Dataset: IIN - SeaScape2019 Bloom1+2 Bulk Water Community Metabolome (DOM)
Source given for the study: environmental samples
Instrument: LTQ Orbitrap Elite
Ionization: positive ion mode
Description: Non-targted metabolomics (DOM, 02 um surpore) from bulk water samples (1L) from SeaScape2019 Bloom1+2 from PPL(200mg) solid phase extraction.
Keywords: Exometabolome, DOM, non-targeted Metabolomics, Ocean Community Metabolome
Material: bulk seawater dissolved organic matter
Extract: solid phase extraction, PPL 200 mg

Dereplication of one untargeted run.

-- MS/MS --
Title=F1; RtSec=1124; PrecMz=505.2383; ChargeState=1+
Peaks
[505.2390, 1.000] C25H38NaO9+ precursor
[473.2077, 0.041]
[417.1870, 0.416] C21H30NaO7+ (C4H8O2 lost)
[385.1619, 0.028] C20H26NaO6+ (C5H12O3 lost)
[289.0682, 0.028] C13H14NaO6+
[275.0500, 0.031]
[239.1614, 0.060] C12H24NaO3+
[217.0851, 0.027] C13H13O3+
[171.0046, 0.052]
[149.0230, 0.027] C8H5O3+
Call: Ion C25H38NaO9+, likely [M+Na]+ of C25H38O9; structure open.

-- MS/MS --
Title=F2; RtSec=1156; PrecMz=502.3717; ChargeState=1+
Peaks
[359.2060, 0.266] C18H31O7+ (C9H21N lost)
[315.1787, 0.063] C16H27O6+ (C11H25NO lost)
[291.2313, 0.754]
[271.1539, 0.079] C14H23O5+
[247.2054, 0.463] C17H27O+
[209.1169, 0.295] C12H17O3+
[193.1214, 0.044] C12H17O2+
[177.1119, 0.213]
[165.0908, 0.678] C10H13O2+
[163.1119, 0.052] C11H15O+
[149.0959, 0.139] C10H13O+
[147.0804, 0.173] C10H11O+
[133.0857, 1.000]
[121.0645, 0.485] C8H9O+
[107.0700, 0.073] C4H11O3+
[89.0594, 0.869]
[87.0438, 0.065] C4H7O2+
[85.1008, 0.191] C6H13+
[71.0852, 0.245] C5H11+
[57.0696, 0.050] C4H9+
Call: Composition C27H52NO7+; not identified further.

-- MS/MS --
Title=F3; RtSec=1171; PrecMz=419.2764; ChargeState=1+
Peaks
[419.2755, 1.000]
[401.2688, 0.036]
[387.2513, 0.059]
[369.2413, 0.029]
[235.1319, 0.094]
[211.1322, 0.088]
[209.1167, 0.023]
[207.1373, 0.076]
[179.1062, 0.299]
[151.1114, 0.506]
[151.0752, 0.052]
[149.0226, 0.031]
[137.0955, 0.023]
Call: No confident match or formula.

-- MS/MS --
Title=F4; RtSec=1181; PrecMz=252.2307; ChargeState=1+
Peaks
[252.2315, 1.000] C16H30NO+ precursor
[224.2367, 0.023] C15H30N+ (CO lost)
[126.0909, 0.218] C7H12NO+ (C9H18 lost)
[114.0909, 0.031] C6H12NO+ (C10H18 lost)
[98.0960, 0.046] C6H12N+ (C10H18O lost)
[96.0804, 0.025] C6H10N+ (C10H20O lost)
Call: Composition C16H30NO+; not identified further.
Structure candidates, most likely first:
CCCCCC=CCCCNCCCCCC(=O)O as [M+H-H2O]+ (in silico), p=0.06
1-[(E)-dec-1-enyl]azepan-2-one, CCCCCCCCC=CN1CCCCCC1=O as [M+H]+, p=0.05
not listed, p=0.89

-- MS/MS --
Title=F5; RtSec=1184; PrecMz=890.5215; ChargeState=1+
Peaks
[335.1490, 0.094] C18H23O6+
[293.1356, 0.084]
[275.1624, 0.120] C17H23O3+
[257.1535, 0.104] C17H21O2+
[247.1321, 0.053] C15H19O3+
[213.1114, 0.349] C11H17O4+
[209.1167, 0.062] C12H17O3+
[195.1010, 0.208] C11H15O3+
[191.1061, 0.063] C12H15O2+
[179.1058, 0.074] C11H15O2+
[177.0917, 0.105]
[169.1216, 0.068] C10H17O2+
[167.1057, 0.046] C10H15O2+
[165.0903, 0.052] C10H13O2+
[161.0954, 0.154] C11H13O+
[151.0747, 0.056] C9H11O2+
[149.0961, 0.071] C10H13O+
[145.0853, 0.075] C7H13O3+
[139.0749, 0.057] C8H11O2+
[133.1008, 0.047] C10H13+
[119.0849, 0.062] C9H11+
[101.0592, 1.000] C5H9O2+
Call: Ion C48H76NO14+, likely [M+NH4]+ of C48H72O14; structure open.

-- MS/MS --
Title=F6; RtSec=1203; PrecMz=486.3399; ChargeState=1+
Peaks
[291.2313, 0.170] C19H31O2+ (C7H17NO5 lost)
[247.2052, 0.167] C17H27O+
[209.1168, 0.061] C12H17O3+
[197.1168, 0.054] C11H17O3+
[165.0907, 0.119] C10H13O2+
[161.0805, 0.091] C7H13O4+
[121.0644, 0.101] C8H9O+
[117.0543, 1.000] C5H9O3+
[85.1008, 0.075] C6H13+
[71.0852, 0.085] C5H11+
Call: Composition C26H48NO7+; not identified further.

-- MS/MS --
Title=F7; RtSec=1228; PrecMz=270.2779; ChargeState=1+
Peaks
[270.2786, 1.000] C17H36NO+ precursor
[158.1537, 0.240] C9H20NO+ (C8H16 lost)
[71.0852, 0.029] C5H11+ (C12H25NO lost)
Call: Ion C17H36NO+, likely [M+H]+ of C17H35NO; structure open.
Structure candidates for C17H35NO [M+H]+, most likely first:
N-octylnonanamide, CCCCCCCCNC(=O)CCCCCCCC, p=0.14
N,N-dioctylformamide, CCCCCCCCN(C=O)CCCCCCCC, p=0.05
N-(2-ethylhexyl)nonanamide, CCCCCCCCC(=O)NCC(CC)CCCC, p=0.03
not listed, p=0.78

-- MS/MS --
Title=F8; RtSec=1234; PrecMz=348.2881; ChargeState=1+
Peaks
[348.2898, 0.248] C22H38NO2+ precursor
[331.2628, 1.000] C22H35O2+ (NH3 lost)
[313.2518, 0.059] C22H33O+ (H2O + NH3 lost)
[303.2677, 0.087] C21H35O+ (CH3NO lost)
[275.2004, 0.067] C18H27O2+ (C4H11N lost)
[263.2003, 0.055] C17H27O2+ (C5H11N lost)
[240.1955, 0.101] C14H26NO2+ (C8H12 lost)
[233.1898, 0.244] C16H25O+ (C6H13NO lost)
[215.1794, 0.041] C16H23+ (C6H15NO2 lost)
[210.1851, 0.055] C13H24NO+ (C9H14O lost)
[175.1481, 0.043] C13H19+ (C9H19NO2 lost)
[151.1116, 0.413] C10H15O+ (C12H23NO lost)
[133.1010, 0.047] C10H13+
[121.1010, 0.050] C9H13+
[109.1009, 0.043] C8H13+
[99.0802, 0.063] C6H11O+
[95.0852, 0.062] C7H11+
Call: Composition C22H38NO2+; not identified further.

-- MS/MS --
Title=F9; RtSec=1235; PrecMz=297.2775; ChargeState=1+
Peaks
[265.2520, 0.570] C18H33O+ (CH4O lost)
[247.2413, 1.000] C18H31+ (CH6O2 lost)
[191.1799, 0.152]
[177.1636, 0.205]
[163.1478, 0.320] C12H19+ (C7H18O2 lost)
[149.1322, 0.412] C11H17+ (C8H20O2 lost)
[149.0230, 0.343]
[139.1114, 0.183] C9H15O+ (C10H22O lost)
[135.1166, 0.534] C10H15+ (C9H22O2 lost)
[125.0957, 0.191] C8H13O+ (C11H24O lost)
[123.1166, 0.161] C9H15+ (C10H22O2 lost)
[122.0709, 0.686]
[121.1008, 0.276] C9H13+ (C10H24O2 lost)
[111.1165, 0.265] C8H15+ (C11H22O2 lost)
[111.0800, 0.161] C7H11O+ (C12H26O lost)
[109.1006, 0.243] C8H13+ (C11H24O2 lost)
[97.1008, 0.398] C7H13+
[95.0852, 0.280] C7H11+
[83.0851, 0.280] C6H11+
[81.0695, 0.223] C6H9+
[71.0851, 0.160] C5H11+
[69.0695, 0.190] C5H9+
Call: Composition C19H37O2+; not identified further.

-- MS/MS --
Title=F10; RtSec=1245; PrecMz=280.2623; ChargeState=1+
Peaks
[280.2628, 1.000] C18H34NO+ precursor
[252.2680, 0.051] C17H34N+ (CO lost)
[150.0262, 0.019]
[149.0233, 0.020]
[126.0910, 0.331] C7H12NO+ (C11H22 lost)
[114.0911, 0.036] C6H12NO+ (C12H22 lost)
[98.0959, 0.087] C6H12N+ (C12H22O lost)
[96.0804, 0.031] C6H10N+ (C12H24O lost)
Call: Composition C18H34NO+; not identified further.

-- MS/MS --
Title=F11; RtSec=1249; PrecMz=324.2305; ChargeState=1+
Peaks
[324.2313, 0.275] C22H30NO+ precursor
[151.1114, 1.000] C10H15O+ (C12H15N lost)
Call: Composition C22H30NO+; not identified further.

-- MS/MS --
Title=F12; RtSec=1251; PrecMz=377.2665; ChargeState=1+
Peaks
[377.2657, 0.156] C23H37O4+ precursor
[293.2104, 0.042] C18H29O3+ (C5H8O lost)
[261.1839, 1.000] C17H25O2+ (C6H12O2 lost)
[85.0643, 0.116] C5H9O+
Call: Best ion formula, uncertain: C23H37O4+.

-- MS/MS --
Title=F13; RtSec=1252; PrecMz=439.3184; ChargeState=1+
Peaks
[439.3199, 0.253] C29H43O3+ precursor
[354.2502, 0.267]
[353.2467, 1.000] C24H33O2+ (C5H10O lost)
[327.1944, 0.064] C21H27O3+ (C8H16 lost)
[297.1844, 0.041] C20H25O2+ (C9H18O lost)
[243.1375, 0.042] C16H19O2+ (C13H24O lost)
[195.1375, 0.098] C12H19O2+
[167.1427, 0.041] C11H19O+
[151.1479, 0.043] C11H19+
[57.0696, 0.088] C4H9+
Call: Composition C29H43O3+; not identified further.

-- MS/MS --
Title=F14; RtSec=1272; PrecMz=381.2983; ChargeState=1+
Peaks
[381.2980, 1.000] C23H41O4+ precursor
[363.2675, 0.163]
[265.2516, 0.526] C18H33O+ (C5H8O3 lost)
[247.2413, 0.284] C18H31+ (C5H10O4 lost)
[163.1477, 0.135] C12H19+
[149.1320, 0.309] C11H17+
[139.1109, 0.137] C9H15O+
[137.1319, 0.134] C10H17+
[135.1165, 0.467] C10H15+
[123.1163, 0.347] C9H15+
[121.1008, 0.603] C9H13+
[111.1166, 0.313] C8H15+
[109.1008, 0.782] C8H13+
[107.0854, 0.289] C8H11+
[97.1008, 0.633] C7H13+
[95.0850, 0.898] C7H11+
[93.0696, 0.159] C7H9+
[83.0852, 0.716] C6H11+
[81.0695, 0.567] C6H9+
[71.0854, 0.138] C5H11+
[69.0695, 0.404] C5H9+
[67.0538, 0.282] C5H7+
Call: Composition C23H41O4+; not identified further.

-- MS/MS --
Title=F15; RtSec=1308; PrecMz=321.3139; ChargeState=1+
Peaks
[321.3142, 1.000] C22H41O+ precursor
[303.3040, 0.251] C22H39+ (H2O lost)
[191.1794, 0.020] C14H23+ (C8H18O lost)
[177.1635, 0.024] C13H21+ (C9H20O lost)
[163.1477, 0.040] C12H19+ (C10H22O lost)
[151.1478, 0.027] C11H19+ (C11H22O lost)
[149.1322, 0.061] C11H17+ (C11H24O lost)
[137.1323, 0.043] C10H17+ (C12H24O lost)
[135.1165, 0.074] C10H15+ (C12H26O lost)
[125.1321, 0.039] C9H17+ (C13H24O lost)
[123.1165, 0.061] C9H15+ (C13H26O lost)
[121.1008, 0.052] C9H13+
[111.1164, 0.094] C8H15+
[111.0802, 0.029] C7H11O+
[109.1008, 0.097] C8H13+
[97.1021, 0.155]
[97.0646, 0.027] C6H9O+
[95.0865, 0.101]
[83.0864, 0.108]
[81.0708, 0.060]
[71.0864, 0.028]
[69.0708, 0.057]
Call: Composition C22H41O+; not identified further.

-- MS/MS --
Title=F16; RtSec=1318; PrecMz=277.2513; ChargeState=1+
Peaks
[277.2519, 0.407] C19H33O+ precursor
[157.0491, 0.136]
[151.1114, 1.000] C10H15O+ (C9H18 lost)
[99.0800, 0.090] C6H11O+ (C13H22 lost)
[71.0854, 0.049] C5H11+
Call: Composition C19H33O+; not identified further.

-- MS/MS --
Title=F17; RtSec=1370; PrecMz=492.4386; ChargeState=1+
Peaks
[492.4386, 0.232] C31H58NO3+ precursor
[460.4128, 0.075] C30H54NO2+ (CH4O lost)
[443.3869, 0.068] C30H51O2+ (CH7NO lost)
[442.4012, 0.048]
[172.1328, 1.000] C9H18NO2+
[140.1066, 0.229] C8H14NO+
Call: Composition C31H58NO3+; not identified further.

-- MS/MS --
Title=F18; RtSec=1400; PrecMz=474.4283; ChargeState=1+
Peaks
[474.4287, 0.532] C31H56NO2+ precursor
[456.4211, 0.068]
[348.3252, 0.061] C23H42NO+ (C8H14O lost)
[338.3413, 0.169] C22H44NO+ (C9H12O lost)
[321.3156, 0.083]
[303.3055, 0.059]
[154.1580, 0.094] C10H20N+
[154.1224, 1.000] C9H16NO+
[137.0957, 0.157] C9H13O+
[136.1119, 0.346] C9H14N+
[119.0854, 0.240] C9H11+
[110.0965, 0.071] C7H12N+
[109.1009, 0.077] C8H13+
[97.1009, 0.043] C7H13+
[95.0852, 0.141] C7H11+
[93.0697, 0.089] C7H9+
Call: Best ion formula, uncertain: C31H56NO2+.
